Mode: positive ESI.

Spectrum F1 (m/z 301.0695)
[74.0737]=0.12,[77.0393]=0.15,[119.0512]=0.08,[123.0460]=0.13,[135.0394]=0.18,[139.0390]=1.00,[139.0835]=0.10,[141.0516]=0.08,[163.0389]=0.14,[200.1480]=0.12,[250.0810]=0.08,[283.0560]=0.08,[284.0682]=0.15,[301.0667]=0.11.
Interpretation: Composition C16H13O6+; not identified further. (p = 0.97). Eluted at 364 s.
Peaks: 301.0667 precursor; 284.0682 C16H12O5+•; 163.0389 C9H7O3+; 139.0390 C7H7O3+; 77.0393 C6H5+

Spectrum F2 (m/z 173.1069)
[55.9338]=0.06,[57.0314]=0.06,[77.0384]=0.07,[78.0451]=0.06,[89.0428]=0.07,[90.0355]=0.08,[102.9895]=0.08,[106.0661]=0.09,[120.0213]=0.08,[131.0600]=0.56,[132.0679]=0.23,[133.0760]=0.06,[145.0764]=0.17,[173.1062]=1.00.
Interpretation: Composition C11H13N2+; not identified further. (p = 0.98). Eluted at 324 s.
Peaks: 173.1062 precursor; 145.0764 C9H9N2+ loss of C2H4; 133.0760 C8H9N2+ loss of C3H4; 132.0679 C8H8N2+•; 131.0600 C8H7N2+ loss of C3H6; 77.0384 C6H5+ loss of C5H8N2

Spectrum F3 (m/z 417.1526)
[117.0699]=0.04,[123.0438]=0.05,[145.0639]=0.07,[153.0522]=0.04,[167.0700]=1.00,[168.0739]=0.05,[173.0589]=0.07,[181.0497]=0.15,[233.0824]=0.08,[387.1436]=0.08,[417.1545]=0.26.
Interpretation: Composition C22H25O8+; not identified further. (p = 0.99). Eluted at 389 s.
Peaks: 417.1545 precursor; 387.1436 C21H23O7+ loss of CH2O; 181.0497 C9H9O4+; 173.0589 C11H9O2+; 167.0700 C9H11O3+; 145.0639 C10H9O+; 123.0438 C7H7O2+; 117.0699 C9H9+
Candidates for C22H26O9 [M+H-H2O]+, with the chance of each: Ciwujiatone, COc1cc(C(=O)C2COC(c3cc(OC)c(O)c(OC)c3)C2CO)cc(OC)c1O 0.34; not listed 0.66

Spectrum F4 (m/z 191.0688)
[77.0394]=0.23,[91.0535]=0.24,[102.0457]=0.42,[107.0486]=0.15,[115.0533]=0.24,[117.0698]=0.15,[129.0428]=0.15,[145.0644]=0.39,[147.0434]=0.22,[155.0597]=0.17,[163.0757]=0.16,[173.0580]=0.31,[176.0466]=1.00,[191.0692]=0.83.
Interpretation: Composition C11H11O3+; not identified further. (p = 1.00). Eluted at 375 s.
Peaks: 191.0692 precursor; 176.0466 C10H8O3+•; 163.0757 C10H11O2+ loss of CO; 147.0434 C9H7O2+ loss of C2H4O; 145.0644 C10H9O+ loss of CH2O2; 117.0698 C9H9+ loss of C2H2O3; 115.0533 C9H7+ loss of C2H4O3; 107.0486 C7H7O+ loss of C4H4O2; 102.0457 C8H6+•; 91.0535 C7H7+; 77.0394 C6H5+

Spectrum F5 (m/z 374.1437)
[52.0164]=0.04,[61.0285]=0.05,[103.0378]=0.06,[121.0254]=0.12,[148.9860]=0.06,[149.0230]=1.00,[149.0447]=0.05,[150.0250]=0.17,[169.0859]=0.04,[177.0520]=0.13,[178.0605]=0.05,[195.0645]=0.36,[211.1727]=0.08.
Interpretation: C16H24NO9+; most likely C16H20O9 as [M+NH4]+. No structure assigned. Class: Organooxygen compounds. (p = 0.97). Eluted at 434 s.
Peaks: 195.0645 C10H11O4+; 169.0859 C9H13O3+; 149.0447 C5H9O5+; 149.0230 C8H5O3+; 103.0378 C4H7O3+; 61.0285 C2H5O2+
Candidates for C16H20O9 [M+NH4]+, with the chance of each: CCOC(=O)c1ccccc1C(=O)OC1OC(CO)C(O)C(O)C1O (in silico) 0.17; not listed 0.83

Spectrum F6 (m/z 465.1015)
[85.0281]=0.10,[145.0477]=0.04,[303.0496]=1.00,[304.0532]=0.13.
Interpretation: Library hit: Hyperoside; C21H20O12; [M+H]+; O=c1c(OC2OC(CO)C(O)C(O)C2O)c(-c2ccc(O)c(O)c2)oc2cc(O)cc(O)c12. The spectrum does not separate it from Isoquercitroside (O=c1c(OC2OC(C(O)CO)C(O)C2O)c(-c2ccc(O)c(O)c2)oc2cc(O)cc(O)c12). (Phenylpropanoids and polyketides > Flavonoids). Eluted at 424 s.
Peaks: 303.0496 C15H11O7+; 85.0281 C4H5O2+

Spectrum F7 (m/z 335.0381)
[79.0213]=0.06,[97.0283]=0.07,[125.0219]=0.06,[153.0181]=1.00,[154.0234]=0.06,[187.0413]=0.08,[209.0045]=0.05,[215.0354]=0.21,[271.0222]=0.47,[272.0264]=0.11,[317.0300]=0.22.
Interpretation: C15H11O9+; most likely C15H10O9 as [M+H]+. No structure assigned. (p = 0.98). Eluted at 395 s.
Peaks: 317.0300 C15H9O8+ loss of H2O; 153.0181 C7H5O4+; 97.0283 C5H5O2+

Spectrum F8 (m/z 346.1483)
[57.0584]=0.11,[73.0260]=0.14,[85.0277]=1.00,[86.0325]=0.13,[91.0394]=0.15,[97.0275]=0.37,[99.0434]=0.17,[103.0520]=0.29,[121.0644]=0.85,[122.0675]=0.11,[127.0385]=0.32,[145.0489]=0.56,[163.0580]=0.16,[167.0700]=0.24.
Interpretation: C15H24NO8+; most likely C15H20O8 as [M+NH4]+. No structure assigned. (p = 0.96). Eluted at 328 s.
Peaks: 167.0700 C9H11O3+; 145.0489 C6H9O4+; 127.0385 C6H7O3+; 121.0644 C8H9O+; 99.0434 C5H7O2+; 97.0275 C5H5O2+; 91.0394 C3H7O3+; 85.0277 C4H5O2+
Candidates for C15H20O8 [M+NH4]+, with the chance of each: 3-phenyllactyl-glucose, O=C(OC1OC(CO)C(O)C(O)C1O)C(O)Cc1ccccc1 0.14; O=C(O)C(Cc1ccccc1)OC1OC(CO)C(O)C(O)C1O (in silico) 0.06; O=C(O)C(COC1OC(CO)C(O)C(O)C1O)c1ccccc1 0.03; not listed 0.77

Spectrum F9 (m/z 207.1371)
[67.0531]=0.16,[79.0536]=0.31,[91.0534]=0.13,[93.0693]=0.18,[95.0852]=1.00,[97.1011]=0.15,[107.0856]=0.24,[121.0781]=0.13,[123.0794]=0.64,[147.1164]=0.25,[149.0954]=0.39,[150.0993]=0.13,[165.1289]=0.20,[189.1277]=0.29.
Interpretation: Composition C13H19O2+; not identified further. (p = 0.99). Eluted at 342 s.
Peaks: 189.1277 C13H17O+ loss of H2O; 149.0954 C10H13O+ loss of C3H6O; 147.1164 C11H15+ loss of C2H4O2; 123.0794 C8H11O+ loss of C5H8O; 107.0856 C8H11+; 97.1011 C7H13+; 95.0852 C7H11+; 93.0693 C7H9+; 91.0534 C7H7+; 79.0536 C6H7+; 67.0531 C5H7+

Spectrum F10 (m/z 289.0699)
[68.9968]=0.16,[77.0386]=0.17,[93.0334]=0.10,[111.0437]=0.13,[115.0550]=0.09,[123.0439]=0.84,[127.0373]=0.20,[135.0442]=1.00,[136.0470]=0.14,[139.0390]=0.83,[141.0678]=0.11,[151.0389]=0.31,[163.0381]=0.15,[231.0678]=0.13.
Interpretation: C15H13O6+; most likely C15H12O6 as [M+H]+. No structure assigned. (p = 0.95). Eluted at 360 s.
Peaks: 163.0381 C9H7O3+; 151.0389 C8H7O3+; 139.0390 C7H7O3+; 135.0442 C8H7O2+; 123.0439 C7H7O2+; 111.0437 C6H7O2+; 93.0334 C6H5O+; 77.0386 C6H5+; 68.9968 C3HO2+
Candidates for C15H12O6 [M+H]+, with the chance of each: O=C1Cc2c(O)cc(O)cc2OC1c1ccc(O)c(O)c1 0.13; 2-(3,4-dihydroxyphenyl)-4H-chromene-4,5,7-triol, Oc1cc(O)c2c(c1)OC(c1ccc(O)c(O)c1)=CC2O 0.06; 4-(5,7-dihydroxy-2H-chromen-3-yl)benzene-1,2,3-triol, Oc1cc(O)c2c(c1)OCC(c1ccc(O)c(O)c1O)=C2 0.03; not listed 0.78

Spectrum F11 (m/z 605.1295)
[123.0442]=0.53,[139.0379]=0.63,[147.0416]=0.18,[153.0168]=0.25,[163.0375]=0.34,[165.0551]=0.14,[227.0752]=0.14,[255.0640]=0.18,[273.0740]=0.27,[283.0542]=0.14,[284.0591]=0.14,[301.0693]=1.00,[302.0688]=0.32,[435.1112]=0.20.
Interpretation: C31H25O13+; most likely C31H24O13 as [M+H]+. No structure assigned. Class: Flavonoids. (p = 0.92). Eluted at 363 s.
Peaks: 301.0693 C16H13O6+; 273.0740 C15H13O5+; 255.0640 C15H11O4+; 165.0551 C9H9O3+; 139.0379 C7H7O3+; 123.0442 C7H7O2+

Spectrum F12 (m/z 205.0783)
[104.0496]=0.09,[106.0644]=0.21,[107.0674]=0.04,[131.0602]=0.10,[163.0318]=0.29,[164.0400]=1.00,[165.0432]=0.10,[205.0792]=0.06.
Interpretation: C11H13N2S+; most likely C11H12N2S as [M+H]+. No structure assigned. (p = 0.98). Eluted at 393 s.
Peaks: 205.0792 precursor; 164.0400 C8H8N2S+•; 163.0318 C8H7N2S+ loss of C3H6; 131.0602 C8H7N2+ loss of C3H6S; 106.0644 C7H8N+ loss of C4H5NS; 104.0496 C7H6N+
Candidates for C11H12N2S [M+H]+, with the chance of each: 6-methyl-2-prop-2-enylsulfanyl-1H-benzimidazole, C=CCSc1nc2ccc(C)cc2[nH]1 0.38; 4-methyl-2-prop-2-enylsulfanyl-1H-benzimidazole, C=CCSc1nc2c(C)cccc2[nH]1 0.04; not listed 0.58

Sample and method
Organism or sample type: Nepenthes x ventrata
MS platform: Bruker Daltonics maXis series
Extract: polar (methanol buffer)
Material: leaf blade
Method: concentrated injection, positive mode
Time: 72 h
Treatment: untreated (no prey)
Title: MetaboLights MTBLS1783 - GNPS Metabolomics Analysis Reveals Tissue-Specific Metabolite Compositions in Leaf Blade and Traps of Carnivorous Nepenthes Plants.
Tags: GNPS Metabolomics MetaboLights
